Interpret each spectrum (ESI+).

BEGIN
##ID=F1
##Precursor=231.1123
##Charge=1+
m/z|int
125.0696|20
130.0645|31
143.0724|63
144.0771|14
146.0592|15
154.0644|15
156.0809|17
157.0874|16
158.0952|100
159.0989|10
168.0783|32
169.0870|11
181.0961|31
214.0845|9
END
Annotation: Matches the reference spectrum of Tetrahydroharman-3-carboxylic acid. Formula C13H14N2O2, ion [M+H]+, structure CC1NC(C(=O)O)Cc2c1[nH]c1ccccc21. Class: Alkaloids and derivatives / Harmala alkaloids. Elutes at 2.6 min.
Peaks:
- m/z 214.0845 C13H12NO2+
- m/z 169.0870 C12H11N+•
- m/z 158.0952 C11H12N+
- m/z 157.0874 C11H11N+•
- m/z 154.0644 C11H8N+
- m/z 146.0592 C9H8NO+
- m/z 143.0724 C10H9N+•
- m/z 130.0645 C9H8N+ indolylmethyl (quinolinium)

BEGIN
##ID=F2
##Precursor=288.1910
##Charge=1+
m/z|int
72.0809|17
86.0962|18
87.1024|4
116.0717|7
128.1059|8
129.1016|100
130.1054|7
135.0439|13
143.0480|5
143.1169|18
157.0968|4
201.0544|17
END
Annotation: Ion C13H26N3O4+, likely [M+H]+ of C13H25N3O4; structure open. Class: Carboxylic acids and derivatives. Elutes at 2.6 min.
Structure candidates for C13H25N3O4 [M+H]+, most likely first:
- 26% Gly-Val-Leu, CC(C)CC(NC(=O)C(NC(=O)CN)C(C)C)C(=O)O
- 7% Gly-Val-Ile, CCC(C)C(NC(=O)C(NC(=O)CN)C(C)C)C(=O)O
- 67% other
Peaks:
- m/z 157.0968 C7H13N2O2+
- m/z 143.1169 C7H15N2O+
- m/z 143.0480 C10H7O+
- m/z 135.0439 C8H7O2+
- m/z 129.1016 C6H13N2O+
- m/z 128.1059 C7H14NO+
- m/z 86.0962 C5H12N+
- m/z 72.0809 C4H10N+

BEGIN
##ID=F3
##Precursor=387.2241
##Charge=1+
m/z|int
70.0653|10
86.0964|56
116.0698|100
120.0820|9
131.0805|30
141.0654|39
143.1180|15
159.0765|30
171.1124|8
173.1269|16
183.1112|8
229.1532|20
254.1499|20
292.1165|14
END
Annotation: Ion C17H31N4O6+, likely [M+H]+ of C17H30N4O6; structure open. Class: Polypeptides. Elutes at 3.0 min.
Peaks:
- m/z 229.1532 C11H21N2O3+
- m/z 183.1112 C9H15N2O2+
- m/z 173.1269 C8H17N2O2+
- m/z 171.1124 C8H15N2O2+
- m/z 159.0765 C6H11N2O3+
- m/z 143.1180 C7H15N2O+
- m/z 141.0654 C6H9N2O2+
- m/z 131.0805 C5H11N2O2+
- m/z 116.0698 C5H10NO2+
- m/z 86.0964 C5H12N+
- m/z 70.0653 C4H8N+

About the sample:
Source given for the study: food metagenome
Mass spectrometer: maXis
Study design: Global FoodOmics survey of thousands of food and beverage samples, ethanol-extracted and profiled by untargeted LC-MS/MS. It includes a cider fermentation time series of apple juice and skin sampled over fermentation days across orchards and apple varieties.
Material: food
Method: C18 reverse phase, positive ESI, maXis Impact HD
Extract: ethanol-water
Data set: GFOP - Food - Plate1-26;28
Repository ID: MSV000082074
